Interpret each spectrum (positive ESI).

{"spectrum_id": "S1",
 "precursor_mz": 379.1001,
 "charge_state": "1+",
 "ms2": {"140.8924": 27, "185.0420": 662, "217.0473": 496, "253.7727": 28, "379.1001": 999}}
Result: Likely formula C16H20O9 ([M+Na]+, ion C16H20NaO9+). Confidence 0.97. Elutes at 2.0 min.
Fragment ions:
185.0420: C6H10NaO5+
217.0473: C10H10NaO4+
379.1001: C16H20NaO9+ precursor

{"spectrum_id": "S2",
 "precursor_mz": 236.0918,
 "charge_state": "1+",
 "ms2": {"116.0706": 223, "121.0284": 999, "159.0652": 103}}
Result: Likely formula C12H13NO4 ([M+H]+, ion C12H14NO4+). Confidence 0.98. Elutes at 2.1 min.
Fragment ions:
116.0706: C5H10NO2+
121.0284: C7H5O2+
159.0652: C7H11O4+ (loss of C5H3N)

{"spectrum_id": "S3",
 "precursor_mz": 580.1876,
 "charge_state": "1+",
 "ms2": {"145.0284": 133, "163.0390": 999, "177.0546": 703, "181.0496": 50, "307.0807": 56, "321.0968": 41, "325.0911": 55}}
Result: Likely formula C23H30O16 ([M+NH4]+, ion C23H34NO16+). Another ion of the same compound would help confirm this. Confidence 0.79. Elutes at 2.2 min.
Fragment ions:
145.0284: C9H5O2+
163.0390: C9H7O3+
177.0546: C10H9O3+
181.0496: C9H9O4+
307.0807: C15H15O7+
321.0968: C16H17O7+
325.0911: C15H17O8+

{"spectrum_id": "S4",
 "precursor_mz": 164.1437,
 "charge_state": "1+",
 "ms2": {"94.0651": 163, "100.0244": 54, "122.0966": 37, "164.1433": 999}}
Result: Likely formula C11H17N ([M+H]+, ion C11H18N+). Confidence 0.97. Elutes at 3.2 min.
Fragment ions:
94.0651: C6H8N+ (loss of C5H10)
122.0966: C8H12N+ (loss of C3H6)
164.1433: C11H18N+ precursor

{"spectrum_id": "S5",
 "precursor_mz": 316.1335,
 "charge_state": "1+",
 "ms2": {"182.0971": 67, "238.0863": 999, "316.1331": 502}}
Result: Composition C21H18NO2+; not identified further. Confidence 0.99. Elutes at 5.1 min.
Fragment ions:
182.0971: C13H12N+
238.0863: C15H12NO2+ (loss of C6H6)
316.1331: C21H18NO2+ precursor

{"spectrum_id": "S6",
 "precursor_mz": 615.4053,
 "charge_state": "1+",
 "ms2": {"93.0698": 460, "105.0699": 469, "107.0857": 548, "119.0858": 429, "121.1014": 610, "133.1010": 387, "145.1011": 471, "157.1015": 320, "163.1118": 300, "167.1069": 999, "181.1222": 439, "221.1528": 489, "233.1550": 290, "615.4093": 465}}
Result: Best ion formula, uncertain: C40H55O5+. Confidence 0.68. Elutes at 5.2 min.
Fragment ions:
93.0698: C7H9+
105.0699: C8H9+
107.0857: C8H11+
119.0858: C9H11+
121.1014: C9H13+
133.1010: C10H13+
145.1011: C11H13+
157.1015: C12H13+
163.1118: C11H15O+
167.1069: C10H15O2+
181.1222: C11H17O2+
221.1528: C14H21O2+
615.4093: C40H55O5+ precursor

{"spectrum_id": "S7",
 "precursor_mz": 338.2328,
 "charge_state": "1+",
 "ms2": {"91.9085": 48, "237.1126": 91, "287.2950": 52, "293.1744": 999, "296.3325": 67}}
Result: Composition C19H32NO4+; not identified further. Confidence 0.98. Elutes at 5.3 min.
Fragment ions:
237.1126: C13H17O4+
293.1744: C17H25O4+ (loss of C2H7N)

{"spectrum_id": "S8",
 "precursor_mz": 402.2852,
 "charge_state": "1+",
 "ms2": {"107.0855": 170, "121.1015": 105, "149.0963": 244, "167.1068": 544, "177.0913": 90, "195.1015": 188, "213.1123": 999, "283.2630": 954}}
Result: Best ion formula, uncertain: C21H40NO6+. Confidence 0.66. Elutes at 5.4 min.
Fragment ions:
107.0855: C8H11+
121.1015: C9H13+
149.0963: C10H13O+
167.1068: C10H15O2+
177.0913: C11H13O2+
195.1015: C11H15O3+
213.1123: C11H17O4+
283.2630: C18H35O2+

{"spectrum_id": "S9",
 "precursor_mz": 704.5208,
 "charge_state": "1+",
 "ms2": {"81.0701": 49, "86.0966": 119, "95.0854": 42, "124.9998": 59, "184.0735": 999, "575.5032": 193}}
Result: Lipid: PC 30:1 (C38H74NO8P, [M+H]+). Elutes at 5.4 min.
Fragment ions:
81.0701: C6H9+
86.0966: C5H12N+
95.0854: C7H11+
124.9998: C2H6O4P+
184.0735: C5H15NO4P+
575.5032: C37H67O4+

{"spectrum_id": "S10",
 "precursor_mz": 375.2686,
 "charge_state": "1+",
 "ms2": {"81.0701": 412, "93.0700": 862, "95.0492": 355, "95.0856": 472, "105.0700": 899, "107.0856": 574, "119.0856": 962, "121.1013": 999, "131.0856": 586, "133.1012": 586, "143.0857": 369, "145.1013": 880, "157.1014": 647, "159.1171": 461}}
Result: Best ion formula, uncertain: C27H35O+. Confidence 0.74. Elutes at 5.5 min.
Fragment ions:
81.0701: C6H9+
93.0700: C7H9+
95.0492: C6H7O+
95.0856: C7H11+
105.0700: C8H9+
107.0856: C8H11+
119.0856: C9H11+
121.1013: C9H13+
131.0856: C10H11+
133.1012: C10H13+
143.0857: C11H11+
145.1013: C11H13+
157.1014: C12H13+
159.1171: C12H15+

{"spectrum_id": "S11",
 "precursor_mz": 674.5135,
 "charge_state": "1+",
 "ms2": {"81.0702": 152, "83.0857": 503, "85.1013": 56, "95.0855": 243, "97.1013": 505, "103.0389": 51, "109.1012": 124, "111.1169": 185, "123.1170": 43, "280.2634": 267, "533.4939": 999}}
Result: Likely formula C37H72NO7P ([M+H]+, ion C37H73NO7P+). Class: Glycerophospholipids. Confidence 0.92. Elutes at 5.5 min.
Fragment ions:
81.0702: C6H9+
83.0857: C6H11+
85.1013: C6H13+
95.0855: C7H11+
97.1013: C7H13+
103.0389: C4H7O3+
109.1012: C8H13+
111.1169: C8H15+
123.1170: C9H15+
280.2634: C18H34NO+
533.4939: C35H65O3+

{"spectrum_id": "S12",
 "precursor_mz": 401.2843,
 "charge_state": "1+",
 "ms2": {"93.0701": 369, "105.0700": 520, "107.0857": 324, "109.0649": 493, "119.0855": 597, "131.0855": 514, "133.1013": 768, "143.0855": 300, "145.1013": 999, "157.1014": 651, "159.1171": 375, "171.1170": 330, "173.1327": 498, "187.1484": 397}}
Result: Level 4: C29H37O+. Elutes at 5.5 min.
Fragment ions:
93.0701: C7H9+
105.0700: C8H9+
107.0857: C8H11+
109.0649: C7H9O+
119.0855: C9H11+
131.0855: C10H11+
133.1013: C10H13+
143.0855: C11H11+
145.1013: C11H13+
157.1014: C12H13+
159.1171: C12H15+
171.1170: C13H15+
173.1327: C13H17+
187.1484: C14H19+

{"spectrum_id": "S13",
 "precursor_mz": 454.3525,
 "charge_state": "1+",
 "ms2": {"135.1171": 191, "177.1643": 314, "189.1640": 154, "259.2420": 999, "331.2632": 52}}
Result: Composition C26H48NO5+; not identified further. Class: Prenol lipids. Confidence 0.96. Elutes at 5.7 min.
Fragment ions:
135.1171: C10H15+
177.1643: C13H21+
189.1640: C14H21+
259.2420: C19H31+

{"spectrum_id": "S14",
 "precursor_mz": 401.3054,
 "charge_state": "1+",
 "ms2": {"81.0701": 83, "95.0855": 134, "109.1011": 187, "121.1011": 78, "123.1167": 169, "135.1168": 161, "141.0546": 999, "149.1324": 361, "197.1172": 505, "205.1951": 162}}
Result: Composition C26H41O3+; not identified further. Class: Prenol lipids. Confidence 1.00. Elutes at 5.8 min.
Fragment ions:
81.0701: C6H9+
95.0855: C7H11+
109.1011: C8H13+
121.1011: C9H13+
123.1167: C9H15+
135.1168: C10H15+
141.0546: C7H9O3+
149.1324: C11H17+
197.1172: C11H17O3+
205.1951: C15H25+

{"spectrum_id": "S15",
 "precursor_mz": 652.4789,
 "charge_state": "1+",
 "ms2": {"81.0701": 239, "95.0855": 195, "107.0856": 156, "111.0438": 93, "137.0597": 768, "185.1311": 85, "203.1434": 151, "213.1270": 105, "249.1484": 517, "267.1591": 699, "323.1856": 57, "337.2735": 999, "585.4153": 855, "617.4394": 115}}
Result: Likely formula C37H62O8 ([M+NH4]+, ion C37H66NO8+). Confidence 0.95. Elutes at 5.9 min.
Fragment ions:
81.0701: C6H9+
95.0855: C7H11+
107.0856: C8H11+
111.0438: C6H7O2+
137.0597: C8H9O2+
203.1434: C14H19O+
213.1270: C15H17O+
249.1484: C15H21O3+
267.1591: C15H23O4+
323.1856: C18H27O5+
337.2735: C21H37O3+
585.4153: C36H57O6+ (loss of CH9NO2)
617.4394: C37H61O7+ (loss of H2O + NH3)

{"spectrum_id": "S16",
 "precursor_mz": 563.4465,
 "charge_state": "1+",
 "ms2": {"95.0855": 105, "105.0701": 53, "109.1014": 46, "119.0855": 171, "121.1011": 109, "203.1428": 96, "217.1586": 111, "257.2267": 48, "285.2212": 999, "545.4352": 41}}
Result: Formula C38H58O3 ([M+H]+), rings plus double bonds: 10. No structure assigned. Elutes at 6.1 min.
Fragment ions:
95.0855: C7H11+
105.0701: C8H9+
109.1014: C8H13+
119.0855: C9H11+
121.1011: C9H13+
203.1428: C14H19O+
217.1586: C15H21O+
257.2267: C19H29+
285.2212: C20H29O+
545.4352: C38H57O2+ (loss of H2O)

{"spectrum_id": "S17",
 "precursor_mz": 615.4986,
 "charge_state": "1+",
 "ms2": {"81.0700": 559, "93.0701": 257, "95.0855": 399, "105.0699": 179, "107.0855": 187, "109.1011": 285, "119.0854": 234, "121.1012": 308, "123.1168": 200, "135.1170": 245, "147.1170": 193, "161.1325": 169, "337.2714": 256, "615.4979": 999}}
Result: Best ion formula, uncertain: C39H67O5+. Elutes at 6.3 min.
Fragment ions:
81.0700: C6H9+
93.0701: C7H9+
95.0855: C7H11+
105.0699: C8H9+
107.0855: C8H11+
109.1011: C8H13+
119.0854: C9H11+
121.1012: C9H13+
123.1168: C9H15+
135.1170: C10H15+
147.1170: C11H15+
161.1325: C12H17+
615.4979: C39H67O5+ precursor

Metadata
Organism: Cucumis melo
Acquired on: Q Exactive
Treatment: Pseudomonas 3610
Material: leaf 1
Data set: bacterized plants
Keywords: Bacterized plants
Repository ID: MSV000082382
